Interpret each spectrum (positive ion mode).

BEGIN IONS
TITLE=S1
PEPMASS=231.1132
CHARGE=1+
55.0552 27 C4H7+ loss of C9H8N2O2
69.0343 15
72.0816 632 C4H10N+ loss of C9H5NO2
73.0850 24
80.0503 60 C5H6N+ loss of C8H9NO2
86.0972 34
93.0708 14
97.0288 15
107.0498 34 C7H7O+ loss of C6H8N2O
118.0736 16
121.0654 21
132.1025 35
137.0602 19
139.0869 37 C7H11N2O+ loss of C6H4O
141.0891 16
145.0654 26 C10H9O+ loss of C3H6N2O
146.0688 64
175.1237 29 C11H15N2+ loss of C2O2
185.1080 18
190.0585 25
216.0662 16
231.1135 999 C13H15N2O2+ precursor
END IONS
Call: Ion formula C13H15N2O2+; adduct and structure open. Confidence 0.96. Observed at 9.0 min.

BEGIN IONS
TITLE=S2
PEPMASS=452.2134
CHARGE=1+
67.0551 92 C5H7+
71.0501 177 C4H7O+
81.0707 312 C6H9+
85.0292 190 C4H5O2+
93.0704 182 C7H9+
95.0861 117 C7H11+
97.0292 107 C5H5O2+
105.0704 113 C8H9+
107.0862 435 C8H11+
109.1018 166 C8H13+
123.1173 311 C9H15+
127.0395 149 C6H7O3+
133.1017 272 C10H13+
137.0600 179 C8H9O2+
151.1121 605 C10H15O+
169.1228 999 C10H17O2+
170.1261 139
219.1395 95 C14H19O2+
237.1493 186 C14H21O3+
255.1601 396 C14H23O4+ loss of C5H11NO7
273.1709 237 C14H25O5+ loss of C5H9NO6
417.1757 284
END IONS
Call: Ion C19H34NO11+, likely [M+NH4]+ of C19H30O11; structure open. Confidence 0.97. Observed at 9.1 min.

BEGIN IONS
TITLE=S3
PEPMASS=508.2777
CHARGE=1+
70.0659 50 C4H8N+
72.0817 607 C4H10N+
85.0402 88 C3H5N2O+
86.0970 90 C5H12N+
107.0497 357 C7H7O+
136.0762 999 C8H10NO+
137.0794 57
146.0600 177 C9H8NO+
177.0547 70 C10H9O3+
181.0498 53 C9H9O4+
188.0711 73 C11H10NO2+
191.0822 83 C10H11N2O2+
212.1038 93 C9H14N3O3+
231.1711 91 C11H23N2O3+
233.0935 82 C12H13N2O3+
250.1191 517 C12H16N3O3+
278.1144 415 C13H16N3O4+
279.1147 72 C17H15N2O2+
285.0590 149
377.1835 562 C18H25N4O5+ loss of C6H13NO2
378.1871 74
494.1874 50
END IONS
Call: Ion C24H38N5O7+, likely [M+H]+ of C24H37N5O7; structure open. Confidence 0.99. Observed at 9.2 min.

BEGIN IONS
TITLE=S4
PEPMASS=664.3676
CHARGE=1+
72.0816 647 C4H10N+
86.0972 275 C5H12N+
87.0560 40
127.0508 236 C5H7N2O2+
144.0772 59 C5H10N3O2+
155.0456 235 C6H7N2O3+
172.0722 999 C6H10N3O3+
173.0762 58
185.1656 74 C10H21N2O+
226.1193 99 C10H16N3O3+
243.1459 121 C10H19N4O3+
271.1409 394
272.1442 47
325.1880 43
342.2148 41
370.2097 409
371.2127 79
455.2993 58
466.2674 62 C22H36N5O6+ loss of C9H14N2O3
483.2943 432 C22H39N6O6+ loss of C9H11NO3
484.2971 134
664.3694 87 C31H50N7O9+ precursor
END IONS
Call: Ion C31H50N7O9+, likely [M+H]+ of C31H49N7O9; structure open. Likely class: Carboxylic acids and derivatives. Confidence 0.98. Observed at 9.1 min.

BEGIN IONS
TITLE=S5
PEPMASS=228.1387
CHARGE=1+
70.0660 33
81.0343 24
105.0705 354 C8H9+ loss of C7H9NO
106.0738 41
107.0498 999 C7H7O+ loss of C8H11N
108.0531 110
122.0970 317 C8H12N+ loss of C7H6O
123.1005 36
125.0966 38
127.0395 25
168.1387 51
END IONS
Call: Ion C15H18NO+, likely [M+H]+ of C15H17NO; structure open. Likely class: Phenols. Confidence 1.00. Observed at 9.1 min.
Structure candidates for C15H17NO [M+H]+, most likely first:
4-[(2-phenylethylamino)methyl]phenol, Oc1ccc(CNCCc2ccccc2)cc1, p=34%
2-[(2-phenylethylamino)methyl]phenol, Oc1ccccc1CNCCc1ccccc1, p=6%
something else, p=60%

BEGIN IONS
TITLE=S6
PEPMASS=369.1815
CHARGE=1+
69.0343 247 C4H5O+
70.0660 696 C4H8N+
85.0292 329 C4H5O2+
91.0550 999 C7H7+
92.0583 119
97.0292 169 C5H5O2+
107.0498 535 C7H7O+
116.0712 99 C5H10NO2+
117.0702 88 C9H9+
120.0813 75 C8H10N+
127.0395 248 C6H7O3+
145.0504 50 C6H9O4+
145.0654 242 C10H9O+
161.0601 209 C10H9O2+
171.0445 175 C11H7O2+ loss of C10H18N2O2
179.0708 459 C10H11O3+ loss of C11H14N2O
180.0742 77
189.0551 146 C11H9O3+ loss of C10H16N2O
207.0659 107 C11H11O4+ loss of C10H14N2
263.1398 415 C14H19N2O3+ loss of C7H6O
264.1434 78
369.1837 291 C21H25N2O4+ precursor
END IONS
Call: Ion C21H25N2O4+, likely [M+H]+ of C21H24N2O4; structure open. Likely class: Carboxylic acids and derivatives. Confidence 0.96. Observed at 9.1 min.

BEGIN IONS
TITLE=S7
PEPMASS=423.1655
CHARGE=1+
73.0294 156 C3H5O2+
85.0292 208 C4H5O2+
91.0549 66 C7H7+
97.0292 67 C5H5O2+
107.0499 108 C7H7O+
109.0655 75 C7H9O+
123.0446 179 C7H7O2+
137.0602 689 C8H9O2+
140.0472 212 C7H8O3+•
151.0758 711 C9H11O2+
152.0792 63
155.0707 330 C8H11O3+
175.0765 70 C11H11O2+
181.0500 418 C9H9O4+
209.0818 69 C11H13O4+
227.0921 503 C11H15O5+ loss of C10H12O4
227.1261 77
261.1131 999 C15H17O4+ loss of C6H10O5
262.1161 136
285.1131 143 C17H17O4+ loss of C4H10O5
327.1227 71
383.0911 90
END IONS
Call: Ion C21H27O9+, likely [M+H]+ of C21H26O9; structure open. Confidence 0.97. Observed at 9.0 min.

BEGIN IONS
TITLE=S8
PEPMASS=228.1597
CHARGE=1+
67.0552 53 C5H7+ loss of C7H15NO3
70.0660 279
71.0500 43 C4H7O+ loss of C8H15NO2
73.0293 38 C3H5O2+ loss of C9H17NO
81.0343 83 C5H5O+ loss of C7H17NO2
81.0707 45 C6H9+ loss of C6H13NO3
95.0863 75 C7H11+ loss of C5H11NO3
99.0811 39 C6H11O+ loss of C6H11NO2
109.0654 38 C7H9O+ loss of C5H13NO2
109.1018 50 C8H13+ loss of C4H9NO3
123.0810 82 C8H11O+ loss of C4H11NO2
127.0395 93 C6H7O3+ loss of C6H15N
133.1014 38 C10H13+ loss of C2H9NO3
141.0915 174 C8H13O2+ loss of C4H9NO
156.0742 55
168.0745 44
168.1387 412 C10H18NO+ loss of C2H4O2
169.0865 142 C9H13O3+ loss of C3H9N
169.1425 40
182.0534 89
193.1226 38 C12H17O2+ loss of H2O + NH3
228.1600 999 C12H22NO3+ precursor
END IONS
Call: Ion formula C12H22NO3+; adduct and structure open. Confidence 1.00. Observed at 9.0 min.

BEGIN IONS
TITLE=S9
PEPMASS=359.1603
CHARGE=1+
60.0453 334 C2H6NO+
87.0558 26
91.0550 22
107.0498 843 C7H7O+
108.0532 49
120.0813 497 C8H10N+
121.0653 36
121.0844 31
137.0597 32
149.0600 30
166.0868 572 C9H12NO2+ loss of C10H11NO3
167.0708 47 C9H11O3+ loss of C10H12N2O2
167.0902 65
207.1138 123 C11H15N2O2+ loss of C8H8O3
235.1090 42 C12H15N2O3+ loss of C7H8O2
253.1190 999 C12H17N2O4+ loss of C7H6O
254.1223 165
327.0871 30
END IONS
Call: Ion C19H23N2O5+, likely [M+H]+ of C19H22N2O5; structure open. Likely class: Carboxylic acids and derivatives. Confidence 0.96. Observed at 9.2 min.

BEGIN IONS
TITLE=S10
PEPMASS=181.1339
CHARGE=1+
72.0816 732 C4H10N+ loss of C6H7NO
79.0550 250 C6H7+ loss of C4H10N2O
91.0550 228 C7H7+ loss of C3H10N2O
93.0706 325 C7H9+ loss of C3H8N2O
99.0447 192
112.9674 212
114.0920 559 C6H12NO+ loss of C4H5N
121.0650 694 C8H9O+ loss of C2H8N2
121.1017 327 C9H13+ loss of CH4N2O
122.0603 256 C7H8NO+ loss of C3H9N
122.0970 999 C8H12N+ loss of C2H5NO
130.9780 269
135.0806 571 C9H11O+ loss of CH6N2
136.0760 408 C8H10NO+ loss of C2H7N
139.1232 437 C8H15N2+ loss of C2H2O
140.1073 179 C8H14NO+ loss of C2H3N
158.9727 175
163.0757 176
163.0875 213
164.0707 476
164.1069 189
181.1344 491 C10H17N2O+ precursor
END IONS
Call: Ion C10H17N2O+, likely [M+H]+ of C10H16N2O; structure open. Confidence 0.92. Observed at 9.2 min.
Structure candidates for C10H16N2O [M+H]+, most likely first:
CC(=O)NCCCCn1cccc1 (in silico), p=14%
something else, p=86%

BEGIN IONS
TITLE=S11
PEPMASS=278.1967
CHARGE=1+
55.0551 126 C4H7+
57.0707 88 C4H9+
67.0550 93 C5H7+
70.0660 143
79.0549 75 C6H7+ loss of C7H21NO5
81.0705 97 C6H9+ loss of C7H19NO5
83.0863 147 C6H11+ loss of C7H17NO5
93.0705 54 C7H9+ loss of C6H19NO5
95.0498 65 C6H7O+ loss of C7H21NO4
95.0861 33
97.1019 342 C7H13+ loss of C6H15NO5
107.0864 106 C8H11+ loss of C5H17NO5
109.1016 33
125.0966 377 C8H13O+ loss of C5H15NO4
140.0424 82
149.0238 937
161.1329 63 C12H17+ loss of CH11NO5
171.1028 104
189.1127 999 C9H17O4+ loss of C4H11NO
190.1161 140
207.1384 90 C13H19O2+ loss of H9NO3
261.0666 222
END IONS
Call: Ion C13H28NO5+, likely [M+NH4]+ of C13H24O5; structure open. Confidence 0.95. Observed at 9.1 min.
Structure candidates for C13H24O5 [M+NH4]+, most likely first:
9-(4-hydroxybutoxy)-9-oxononanoic acid, O=C(O)CCCCCCCC(=O)OCCCCO, p=17%
9-(2-hydroxybutoxy)-9-oxononanoic acid, CCC(O)COC(=O)CCCCCCCC(=O)O, p=12%
something else, p=71%

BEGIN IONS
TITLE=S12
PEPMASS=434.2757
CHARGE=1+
70.0660 340
93.0705 314 C7H9+
105.0705 236 C8H9+
107.0497 366 C7H7O+
107.0861 291 C8H11+
119.0862 212 C9H11+
121.1018 208 C9H13+
127.0393 214 C6H7O3+
133.1017 561 C10H13+
135.1173 348 C10H15+
145.1017 368 C11H13+
159.1175 240 C12H15+
163.1123 433 C11H15O+
167.0707 210 C9H11O3+
181.0501 230 C9H9O4+
181.1224 220 C11H17O2+
195.1021 629 C11H15O3+
201.1644 443 C15H21+
219.1750 999 C15H23O+
233.0815 334 C13H13O4+
237.1855 960 C15H25O2+ loss of C6H15NO6
417.1558 201
END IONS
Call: Ion formula C21H40NO8+; adduct and structure open. Confidence 0.99. Observed at 9.0 min.

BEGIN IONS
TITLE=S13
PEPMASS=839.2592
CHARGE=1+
69.0344 25
70.0660 29
85.0293 87 C4H5O2+
107.0498 773 C7H7O+
108.0535 28
110.0720 22
127.0397 21
185.0429 28
203.0537 85 C6H12NaO6+
247.0585 249 C11H12NaO5+
248.0627 29
347.0960 439 C12H20NaO10+
348.1005 91
363.1077 80 C16H20NaO8+
363.3588 18
409.1117 234 C17H22NaO10+
410.1178 33
471.1466 19
525.1624 19
571.1631 29
677.2076 71 C30H38NaO16+ loss of C6H10O5
839.2603 999 C36H48NaO21+ precursor
END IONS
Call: Ion C36H48NaO21+, likely [M+Na]+ of C36H48O21; structure open. Likely class: Organooxygen compounds. Confidence 0.98. Observed at 8.9 min.

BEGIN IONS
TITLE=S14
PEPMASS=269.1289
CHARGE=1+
107.0498 26
122.0606 59 C7H8NO+ loss of C9H9NO
130.0656 999 C9H8N+ loss of C7H9NO2
131.0691 112
140.0710 30
195.1022 58
251.1195 36
269.1293 301 C16H17N2O2+ precursor
END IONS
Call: Ion C16H17N2O2+, likely [M+H]+ of C16H16N2O2; structure open. Likely class: Indoles and derivatives. Confidence 0.97. Observed at 9.1 min.

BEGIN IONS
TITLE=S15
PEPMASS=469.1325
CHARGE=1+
70.0660 32
84.0814 22
107.0497 19
123.0445 20
136.0757 24
137.0601 72 C8H9O2+
138.0919 36
148.0524 37
164.0711 89
181.0522 16
181.0865 743 C10H13O3+
182.0900 89
183.0653 19
209.0811 20
241.0859 17
289.1552 19
359.0958 64 C13H20NaO10+ loss of C6H6O2
383.1313 54
425.1426 131
469.1319 999 C19H26NaO12+ precursor
END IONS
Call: Ion C19H26NaO12+, likely [M+Na]+ of C19H26O12; structure open. Confidence 0.97. Observed at 9.1 min.
Structure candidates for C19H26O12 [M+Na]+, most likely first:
COc1cc(COC2OC(COC(=O)CC(=O)O)C(O)C(O)C2O)cc(OC)c1OC (in silico), p=19%
something else, p=81%

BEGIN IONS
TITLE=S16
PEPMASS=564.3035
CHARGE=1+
70.0660 999 C4H8N+
72.0816 88 C4H10N+
85.0290 76 C4H5O2+
86.0972 230 C5H12N+
120.0813 308 C8H10N+
127.0508 109 C5H7N2O2+
136.0762 609 C8H10NO+
155.0456 66 C6H7N2O3+
161.0600 85 C10H9O2+
172.0718 188 C6H10N3O3+
183.1498 463 C10H19N2O+
193.0867 142 C11H13O3+
207.0658 78 C11H11O4+
211.1448 191 C11H19N2O2+
255.1020 215
256.1041 66
267.1231 163 C12H17N3O4+•
335.1349 159 C12H21N3O8+•
358.2138 90 C20H28N3O3+
403.1029 88
434.2046 240 C20H28N5O6+ loss of C7H14O2
564.3054 614 C27H42N5O8+ precursor
END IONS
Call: Ion C27H42N5O8+, likely [M+H]+ of C27H41N5O8; structure open. Likely class: Polypeptides. Confidence 0.96. Observed at 9.0 min.

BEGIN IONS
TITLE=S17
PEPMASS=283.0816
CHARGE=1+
69.0344 72 C4H5O+
70.0661 79
81.0342 91 C5H5O+
85.0292 59 C4H5O2+ loss of C9H10O5
89.0604 199 C4H9O2+ loss of C9H6O5
95.0498 71 C6H7O+ loss of C7H8O6
95.0864 74 C7H11+ loss of C6H4O7
97.0292 46 C5H5O2+ loss of C8H10O5
105.0706 54 C8H9+ loss of C5H6O7
107.0499 60 C7H7O+ loss of C6H8O6
114.9619 269
121.0290 999 C7H5O2+ loss of C6H10O5
122.0322 93
123.0811 154 C8H11O+ loss of C5H4O6
133.0865 76
139.0393 98 C7H7O3+ loss of C6H8O4
147.0810 40 C10H11O+ loss of C3H4O6
165.0917 135 C10H13O2+ loss of C3H2O5
171.0248 58
224.0382 85
265.0714 67 C13H13O6+ loss of H2O
266.0489 90
END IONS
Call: Ion formula C13H15O7+; adduct and structure open. Confidence 0.99. Observed at 9.1 min.

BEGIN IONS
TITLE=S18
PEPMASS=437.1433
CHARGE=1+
121.0652 37 C8H9O+
123.0446 37 C7H7O2+
149.0602 48 C9H9O2+
151.0395 305 C8H7O3+
152.0431 35
153.0549 46 C8H9O3+
167.0706 87 C9H11O3+
177.0553 50 C10H9O3+
178.0625 68 C10H10O3+•
181.0501 194 C9H9O4+
191.0712 45 C11H11O3+
192.0789 42 C11H12O3+•
195.0654 56 C10H11O4+
196.0733 44 C10H12O4+•
209.0816 60 C11H13O4+
219.0660 81 C12H11O4+
241.0709 54
245.0639 39 C8H14NaO7+ loss of C11H12O3
249.0768 35 C13H13O5+ loss of C6H13NaO5
289.0537 152 C9H14NaO9+ loss of C10H12O
393.1532 60 C18H26NaO8+ loss of CO2
437.1432 999 C19H26NaO10+ precursor
END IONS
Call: Ion C19H26NaO10+, likely [M+Na]+ of C19H26O10; structure open. Confidence 0.98. Observed at 9.2 min.
Structure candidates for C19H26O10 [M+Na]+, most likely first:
CC(CCc1ccc(O)cc1)OC1OC(COC(=O)CC(=O)O)C(O)C(O)C1O (in silico), p=10%
CC(C)c1ccc(CO)c(OC2OC(COC(=O)CC(=O)O)C(O)C(O)C2O)c1, p=4%
something else, p=86%

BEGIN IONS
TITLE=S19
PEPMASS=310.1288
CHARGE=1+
86.0608 999 C4H8NO+
87.0447 33
87.0640 37
91.0549 107 C7H7+
107.0498 155 C7H7O+
115.0549 37
117.0704 67 C9H9+ loss of C6H11NO6
130.0656 192 C9H8N+ loss of C6H12O6
143.0496 93 C10H7O+ loss of C5H13NO5
161.0601 109 C10H9O2+ loss of C5H11NO4
171.0446 377
172.0480 53
188.0712 94 C11H10NO2+ loss of C4H10O4
205.0975 57
228.1028 69 C14H14NO2+ loss of CH6O4
234.0928 39
246.1133 32
256.0973 118 C15H14NO3+ loss of 3 H2O
274.1081 90 C15H16NO4+ loss of 2 H2O
292.1185 142
294.1133 140
310.1306 159 C15H20NO6+ precursor
END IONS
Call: Ion C15H20NO6+, likely [M+H]+ of C15H19NO6; structure open. Confidence 0.98. Observed at 9.0 min.

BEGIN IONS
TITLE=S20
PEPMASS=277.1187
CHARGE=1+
83.0611 116 C4H7N2+ loss of C10H10O4
84.0452 59 C4H6NO+ loss of C10H11NO3
101.0716 80 C4H9N2O+ loss of C10H8O3
103.0549 154 C8H7+ loss of C6H10N2O4
129.0664 353 C5H9N2O2+ loss of C9H8O2
130.0702 27
131.0496 999 C9H7O+ loss of C5H10N2O3
132.0530 121
148.0759 35
260.0904 25
277.1188 31 C14H17N2O4+ precursor
END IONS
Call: Ion C14H17N2O4+, likely [M+H]+ of C14H16N2O4; structure open. Likely class: Carboxylic acids and derivatives. Confidence 0.96. Observed at 9.0 min.
Structure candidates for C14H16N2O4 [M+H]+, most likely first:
NC(=O)CCC(NC(=O)C=Cc1ccccc1)C(=O)O (in silico), p=20%
something else, p=80%

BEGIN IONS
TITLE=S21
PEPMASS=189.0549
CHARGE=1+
91.0549 21
103.0549 173 C8H7+ loss of C3H2O3
104.0583 23
115.0548 148 C9H7+ loss of C2H2O3
117.0704 498 C9H9+ loss of C2O3
118.0738 72
143.0495 56 C10H7O+ loss of CH2O2
145.0652 999 C10H9O+ loss of CO2
146.0686 170
155.0607 84
161.0602 48 C10H9O2+ loss of CO
171.0445 199 C11H7O2+ loss of H2O
172.0478 37
189.0550 94 C11H9O3+ precursor
END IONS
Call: Ion formula C11H9O3+; adduct and structure open. Confidence 1.00. Observed at 9.0 min.

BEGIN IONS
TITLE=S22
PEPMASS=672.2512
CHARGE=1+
69.0342 56 C4H5O+
81.0340 49 C5H5O+
85.0292 205 C4H5O2+
86.0972 66
97.0289 57 C5H5O2+
107.0498 230 C7H7O+
109.0289 51 C6H5O2+
127.0397 68 C6H7O3+
183.0811 59 C13H11O+
211.0761 231 C14H11O2+
239.0720 99 C15H11O3+
240.0772 63
243.1025 41 C15H15O3+
256.0740 92
271.0970 102 C16H15O4+
285.0756 39
299.0926 384 C17H15O5+
300.0976 111
331.1186 999 C18H19O6+
332.1227 221
493.1718 239 C24H29O11+ loss of C6H13NO5
494.1747 61
END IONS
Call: Ion C30H42NO16+, likely [M+NH4]+ of C30H38O16; structure open. Likely class: Organooxygen compounds. Confidence 0.98. Observed at 9.2 min.

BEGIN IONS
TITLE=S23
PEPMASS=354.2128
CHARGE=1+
55.0551 67 C4H7+
67.0550 40 C5H7+
69.0343 54 C4H5O+
69.0707 251 C5H9+
81.0707 188 C6H9+
83.0497 52 C5H7O+
85.0292 236 C4H5O2+
93.0707 120 C7H9+
95.0865 80 C7H11+
97.0291 71 C5H5O2+
97.0655 87 C6H9O+
97.1019 122 C7H13+
103.0759 107 C5H11O2+
111.1173 92 C8H15+
121.1018 242 C9H13+
127.0396 74 C6H7O3+
139.1122 703 C9H15O+
140.1153 57
157.1228 999 C9H17O2+ loss of C6H15NO6
158.1263 112
175.1335 599 C9H19O3+ loss of C6H13NO5
176.1370 76
END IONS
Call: Ion C15H32NO8+, likely [M+NH4]+ of C15H28O8; structure open. Confidence 0.96. Observed at 9.3 min.

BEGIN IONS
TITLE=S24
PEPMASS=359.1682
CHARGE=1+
91.0550 11 C7H7+
93.0706 9 C7H9+
103.0548 12 C8H7+
103.1236 6
105.0702 11 C8H9+
107.0493 18 C7H7O+
121.0653 14 C8H9O+
131.0497 13 C9H7O+
133.0655 10 C9H9O+
137.0602 171 C8H9O2+
138.0636 13
149.0609 18 C9H9O2+
161.0602 29 C10H9O2+ loss of C5H19NaO6
162.0673 12
175.0759 52 C11H11O2+ loss of C4H17NaO6
187.0761 10 C12H11O2+ loss of C3H17NaO6
193.0866 10 C11H13O3+ loss of C4H15NaO5
205.0865 10 C12H13O3+ loss of C3H15NaO5
219.0811 9
327.0885 18
341.1406 10
359.1687 999 C15H28NaO8+ precursor
END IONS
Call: Ion C15H28NaO8+, likely [M+Na]+ of C15H28O8; structure open. Another ion of the same compound would help confirm this. Confidence 0.91. Observed at 9.3 min.

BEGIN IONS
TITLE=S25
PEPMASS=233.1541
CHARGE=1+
81.0343 236 C5H5O+ loss of C10H16O
91.0549 130 C7H7+ loss of C8H14O2
93.0706 177 C7H9+ loss of C8H12O2
105.0706 170 C8H9+ loss of C7H12O2
107.0862 314 C8H11+ loss of C7H10O2
119.0861 107 C9H11+ loss of C6H10O2
121.1018 235 C9H13+ loss of C6H8O2
126.0551 112
131.0862 191 C10H11+ loss of C5H10O2
133.1014 150 C10H13+ loss of C5H8O2
145.1016 423 C11H13+ loss of C4H8O2
149.0967 399 C10H13O+ loss of C5H8O
153.0915 111 C9H13O2+ loss of C6H8
173.1326 116 C13H17+ loss of C2H4O2
175.1122 108 C12H15O+ loss of C3H6O
187.0874 169
187.1488 113 C14H19+ loss of CH2O2
188.0711 212
205.0982 150
215.0826 314
216.0656 136
233.1540 999 C15H21O2+ precursor
END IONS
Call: Ion formula C15H21O2+; adduct and structure open. Confidence 1.00. Observed at 9.2 min.

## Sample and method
Species: Cyrtopodium glutiniferum
Instrument: Q Exactive Plus
Preparation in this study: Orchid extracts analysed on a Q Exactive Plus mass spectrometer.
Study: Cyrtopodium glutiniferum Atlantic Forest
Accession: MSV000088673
